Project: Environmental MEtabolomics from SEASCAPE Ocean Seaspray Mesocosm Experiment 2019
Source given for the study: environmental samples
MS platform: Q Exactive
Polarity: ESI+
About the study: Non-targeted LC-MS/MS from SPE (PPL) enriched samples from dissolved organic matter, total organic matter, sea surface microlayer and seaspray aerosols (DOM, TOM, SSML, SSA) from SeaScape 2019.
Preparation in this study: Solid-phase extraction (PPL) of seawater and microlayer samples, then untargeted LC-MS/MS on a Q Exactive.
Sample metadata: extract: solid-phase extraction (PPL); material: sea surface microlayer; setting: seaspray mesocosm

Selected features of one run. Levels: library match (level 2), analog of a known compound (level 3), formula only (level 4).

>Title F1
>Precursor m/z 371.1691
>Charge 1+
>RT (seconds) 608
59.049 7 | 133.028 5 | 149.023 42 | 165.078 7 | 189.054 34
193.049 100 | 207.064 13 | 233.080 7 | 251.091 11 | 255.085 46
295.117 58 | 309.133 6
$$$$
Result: C18H27O8+; most likely C18H26O8 as [M+H]+. No structure assigned. Class: Benzene and substituted derivatives.
Fragment ions: 59.049 C3H7O+; 133.028 C8H5O2+; 149.023 C8H5O3+; 189.054 C11H9O3+; 193.049 C10H9O4+; 207.064 C11H11O4+; 251.091 C13H15O5+; 255.085 C12H15O6+; 295.117 C15H19O6+ (C3H8O2 lost); 309.133 C16H21O6+ (C2H6O2 lost)

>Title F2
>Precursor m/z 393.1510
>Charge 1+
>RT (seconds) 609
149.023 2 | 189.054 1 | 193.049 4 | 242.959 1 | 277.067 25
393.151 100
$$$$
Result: C18H26NaO8+; most likely C18H26O8 as [M+Na]+. No structure assigned. Class: Benzene and substituted derivatives.
Fragment ions: 149.023 C8H5O3+; 189.054 C11H9O3+; 193.049 C10H9O4+; 277.067 C12H14NaO6+; 393.151 C18H26NaO8+ precursor

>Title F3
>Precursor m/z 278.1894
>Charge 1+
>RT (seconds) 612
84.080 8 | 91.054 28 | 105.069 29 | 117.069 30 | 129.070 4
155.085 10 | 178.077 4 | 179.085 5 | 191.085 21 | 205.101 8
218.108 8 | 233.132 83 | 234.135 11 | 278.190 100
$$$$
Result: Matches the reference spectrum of Amitriptyline. Formula C20H23N, ion [M+H]+, structure CN(C)CCC=C1c2ccccc2CCc2ccccc21.
Fragment ions: 84.080 C5H10N+; 91.054 C7H7+ benzyl/tropylium; 105.069 C8H9+; 117.069 C9H9+; 129.070 C10H9+; 155.085 C12H11+; 179.085 C14H11+ (C6H13N lost); 191.085 C15H11+ (C5H13N lost); 205.101 C16H13+ from *C=C1c2ccccc2CCc2ccccc21; 233.132 C18H17+ (C2H7N lost); 278.190 C20H24N+ precursor

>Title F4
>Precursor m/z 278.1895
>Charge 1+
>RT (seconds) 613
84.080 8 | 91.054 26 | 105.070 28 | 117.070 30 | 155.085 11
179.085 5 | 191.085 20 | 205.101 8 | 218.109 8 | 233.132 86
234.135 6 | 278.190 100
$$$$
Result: C20H23N, seen as [M+H]+. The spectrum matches Amitriptyline, CN(C)CCC=C1c2ccccc2CCc2ccccc21 (MSI level 2).
Fragment ions: 84.080 C5H10N+; 91.054 C7H7+ benzyl/tropylium; 105.070 C8H9+; 117.070 C9H9+; 155.085 C12H11+; 179.085 C14H11+ (C6H13N lost); 191.085 C15H11+ (C5H13N lost); 205.101 C16H13+ from *C=C1c2ccccc2CCc2ccccc21; 233.132 C18H17+ (C2H7N lost); 278.190 C20H24N+ precursor

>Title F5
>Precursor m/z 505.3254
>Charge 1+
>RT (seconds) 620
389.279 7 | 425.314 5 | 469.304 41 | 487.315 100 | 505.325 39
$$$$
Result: C28H45N2O6+; most likely C28H44N2O6 as [M+H]+. No structure assigned.
Fragment ions: 389.279 C23H37N2O3+; 425.314 C27H41N2O2+ (CH4O4 lost); 469.304 C28H41N2O4+ (2 H2O lost); 487.315 C28H43N2O5+ (H2O lost); 505.325 C28H45N2O6+ precursor

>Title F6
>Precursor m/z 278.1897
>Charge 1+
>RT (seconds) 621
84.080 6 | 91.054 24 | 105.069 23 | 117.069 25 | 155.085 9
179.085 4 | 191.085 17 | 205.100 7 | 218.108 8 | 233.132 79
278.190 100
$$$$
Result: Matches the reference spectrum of Amitriptyline. Formula C20H23N, ion [M+H]+, structure CN(C)CCC=C1c2ccccc2CCc2ccccc21. Isomers are not excluded. Compound class: Dibenzocycloheptenes.
Fragment ions: 84.080 C5H10N+; 91.054 C7H7+ benzyl/tropylium; 105.069 C8H9+; 117.069 C9H9+; 155.085 C12H11+; 179.085 C14H11+ (C6H13N lost); 191.085 C15H11+ (C5H13N lost); 205.100 C16H13+ from *C=C1c2ccccc2CCc2ccccc21; 218.108 C17H14+•; 233.132 C18H17+ (C2H7N lost); 278.190 C20H24N+ precursor

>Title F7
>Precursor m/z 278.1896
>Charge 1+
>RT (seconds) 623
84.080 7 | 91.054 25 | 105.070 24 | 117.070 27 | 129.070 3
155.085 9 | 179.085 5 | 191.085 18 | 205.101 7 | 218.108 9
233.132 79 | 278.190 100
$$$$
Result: [M+H]+ of Amitriptyline (C20H23N); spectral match. CN(C)CCC=C1c2ccccc2CCc2ccccc21.
Fragment ions: 84.080 C5H10N+; 91.054 C7H7+ benzyl/tropylium; 105.070 C8H9+; 117.070 C9H9+; 129.070 C10H9+; 155.085 C12H11+; 179.085 C14H11+ (C6H13N lost); 191.085 C15H11+ (C5H13N lost); 205.101 C16H13+ from *C=C1c2ccccc2CCc2ccccc21; 218.108 C17H14+•; 233.132 C18H17+ (C2H7N lost); 278.190 C20H24N+ precursor

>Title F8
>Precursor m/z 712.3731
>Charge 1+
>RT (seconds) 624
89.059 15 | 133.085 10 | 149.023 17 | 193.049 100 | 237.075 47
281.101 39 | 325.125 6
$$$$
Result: C32H58NO16+; most likely C32H54O16 as [M+NH4]+. No structure assigned. Class: Benzene and substituted derivatives.
Ranked candidates for C32H54O16 [M+NH4]+: O=C(OCCOCCOCCOCCOCCOCCO)c1ccccc1C(=O)OCCOCCOCCOCCOCCOCCO (in silico) (0.09); O=C(OCCOCCOCCOCCOCCOCCO)c1ccc(C(=O)OCCOCCOCCOCCOCCOCCO)cc1 (in silico) (0.03); not listed (0.88)
Fragment ions: 89.059 C4H9O2+; 133.085 C6H13O3+; 149.023 C8H5O3+; 193.049 C10H9O4+; 237.075 C12H13O5+; 281.101 C14H17O6+

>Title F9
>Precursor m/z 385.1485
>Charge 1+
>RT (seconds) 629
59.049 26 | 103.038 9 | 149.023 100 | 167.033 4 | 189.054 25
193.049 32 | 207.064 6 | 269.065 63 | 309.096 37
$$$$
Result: C18H25O9+; most likely C18H24O9 as [M+H]+. No structure assigned. Class: Benzene and substituted derivatives.
Fragment ions: 59.049 C3H7O+; 103.038 C4H7O3+; 149.023 C8H5O3+; 167.033 C8H7O4+; 189.054 C11H9O3+; 193.049 C10H9O4+; 207.064 C11H11O4+; 269.065 C12H13O7+; 309.096 C15H17O7+ (C3H8O2 lost)

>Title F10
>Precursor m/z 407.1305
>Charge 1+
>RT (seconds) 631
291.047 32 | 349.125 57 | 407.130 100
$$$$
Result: C18H24NaO9+; most likely C18H24O9 as [M+Na]+. No structure assigned. Class: Benzene and substituted derivatives.
Fragment ions: 291.047 C12H12NaO7+; 349.125 C16H22NaO7+ (C2H2O2 lost); 407.130 C18H24NaO9+ precursor

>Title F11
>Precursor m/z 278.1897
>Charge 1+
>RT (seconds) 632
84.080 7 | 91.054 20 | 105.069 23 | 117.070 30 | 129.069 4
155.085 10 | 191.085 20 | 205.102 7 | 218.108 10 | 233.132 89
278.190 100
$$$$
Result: Composition C20H24N+; not identified further. Class: Dibenzocycloheptenes.
Fragment ions: 84.080 C5H10N+; 91.054 C7H7+; 105.069 C8H9+; 117.070 C9H9+; 129.069 C10H9+; 155.085 C12H11+; 191.085 C15H11+ (C5H13N lost); 218.108 C17H14+•; 233.132 C18H17+ (C2H7N lost); 278.190 C20H24N+ precursor

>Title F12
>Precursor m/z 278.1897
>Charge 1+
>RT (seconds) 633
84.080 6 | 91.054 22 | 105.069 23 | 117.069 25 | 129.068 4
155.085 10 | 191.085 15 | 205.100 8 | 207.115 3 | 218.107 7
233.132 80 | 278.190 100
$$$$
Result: Composition C20H24N+; not identified further. Class: Dibenzocycloheptenes.
Fragment ions: 84.080 C5H10N+; 91.054 C7H7+; 105.069 C8H9+; 117.069 C9H9+; 155.085 C12H11+; 191.085 C15H11+ (C5H13N lost); 233.132 C18H17+ (C2H7N lost); 278.190 C20H24N+ precursor

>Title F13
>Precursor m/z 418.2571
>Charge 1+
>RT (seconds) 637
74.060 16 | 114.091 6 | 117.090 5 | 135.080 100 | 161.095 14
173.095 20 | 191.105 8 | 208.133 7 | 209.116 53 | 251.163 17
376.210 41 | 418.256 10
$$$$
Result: C24H36NO5+; most likely C24H35NO5 as [M+H]+. No structure assigned. Class: Benzene and substituted derivatives.
Ranked candidates for C24H35NO5 [M+H]+: CC(C)OCC(O)COc1ccc(C(C)(C)c2ccc(OCC(O)CN)cc2)cc1 (in silico) (0.14); not listed (0.86)
Fragment ions: 74.060 C3H8NO+; 114.091 C6H12NO+; 117.090 C6H13O2+; 135.080 C9H11O+; 161.095 C11H13O+; 173.095 C12H13O+; 191.105 C12H15O2+; 208.133 C12H18NO2+; 209.116 C12H17O3+; 251.163 C15H23O3+; 376.210 C21H30NO5+ (C3H6 lost); 418.256 C24H36NO5+ precursor

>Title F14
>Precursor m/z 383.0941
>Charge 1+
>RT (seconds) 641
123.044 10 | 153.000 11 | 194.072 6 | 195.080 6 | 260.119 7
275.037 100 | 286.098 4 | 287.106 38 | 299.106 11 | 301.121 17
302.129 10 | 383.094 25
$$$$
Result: Composition C21H19O5S+; not identified further. Class: Benzene and substituted derivatives.
Fragment ions: 123.044 C7H7O2+; 153.000 C7H5O2S+; 195.080 C14H11O+; 275.037 C14H11O4S+; 287.106 C20H15O2+ (CH4O3S lost); 299.106 C21H15O2+ (H4O3S lost); 301.121 C21H17O2+ (H2O3S lost); 302.129 C21H18O2+•; 383.094 C21H19O5S+ precursor

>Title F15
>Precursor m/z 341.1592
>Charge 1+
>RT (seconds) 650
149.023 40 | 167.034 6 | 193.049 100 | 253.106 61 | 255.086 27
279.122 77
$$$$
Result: C17H25O7+; most likely C17H24O7 as [M+H]+. No structure assigned. Class: Benzene and substituted derivatives.
Fragment ions: 149.023 C8H5O3+; 167.034 C8H7O4+; 193.049 C10H9O4+; 253.106 C13H17O5+ (C4H8O2 lost); 255.086 C12H15O6+ (C5H10O lost); 279.122 C15H19O5+ (C2H6O2 lost)

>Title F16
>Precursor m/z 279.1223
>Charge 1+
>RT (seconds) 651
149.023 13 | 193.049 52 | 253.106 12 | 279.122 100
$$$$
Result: Composition C15H19O5+; not identified further.
Fragment ions: 149.023 C8H5O3+; 193.049 C10H9O4+ (C5H10O lost); 253.106 C13H17O5+ (C2H2 lost); 279.122 C15H19O5+ precursor

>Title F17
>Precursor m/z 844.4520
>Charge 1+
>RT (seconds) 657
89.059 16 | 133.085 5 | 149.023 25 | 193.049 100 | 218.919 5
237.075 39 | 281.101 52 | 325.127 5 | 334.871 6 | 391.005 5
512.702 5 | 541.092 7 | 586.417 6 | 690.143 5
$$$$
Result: Not annotated.

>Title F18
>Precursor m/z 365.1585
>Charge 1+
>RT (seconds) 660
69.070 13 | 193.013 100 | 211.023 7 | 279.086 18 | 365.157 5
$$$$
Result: Tentative composition C19H25O7+.
Fragment ions: 69.070 C5H9+; 193.013 C9H5O5+; 211.023 C9H7O6+; 279.086 C14H15O6+ (C5H10O lost); 365.157 C19H25O7+ precursor

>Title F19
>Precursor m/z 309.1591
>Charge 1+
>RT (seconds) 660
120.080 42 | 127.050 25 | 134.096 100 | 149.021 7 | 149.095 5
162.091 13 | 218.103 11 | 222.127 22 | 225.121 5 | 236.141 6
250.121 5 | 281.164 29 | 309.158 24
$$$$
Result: C19H21N2O2+; most likely C19H20N2O2 as [M+H]+. No structure assigned. Class: Carboxylic acids and derivatives.
Ranked candidates for C19H20N2O2 [M+H]+: 3,6-dibenzyl-1-methylpiperazine-2,5-dione, CN1C(=O)C(Cc2ccccc2)NC(=O)C1Cc1ccccc1 (in silico) (0.16); CN1C(=O)C2CC3C=CC=CC3N2C(=O)C1Cc1ccccc1 (in silico) (0.03); not listed (0.81)
Fragment ions: 120.080 C8H10N+; 127.050 C5H7N2O2+; 134.096 C9H12N+; 149.095 C10H13O+; 162.091 C10H12NO+; 222.127 C16H16N+ (C3H5NO2 lost); 250.121 C17H16NO+ (C2H5NO lost); 281.164 C18H21N2O+ (CO lost); 309.158 C19H21N2O2+ precursor

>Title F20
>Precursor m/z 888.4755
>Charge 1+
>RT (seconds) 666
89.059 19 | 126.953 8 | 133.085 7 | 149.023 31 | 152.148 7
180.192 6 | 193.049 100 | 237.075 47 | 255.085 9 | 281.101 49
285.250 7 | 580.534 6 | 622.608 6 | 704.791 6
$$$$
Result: No annotation.
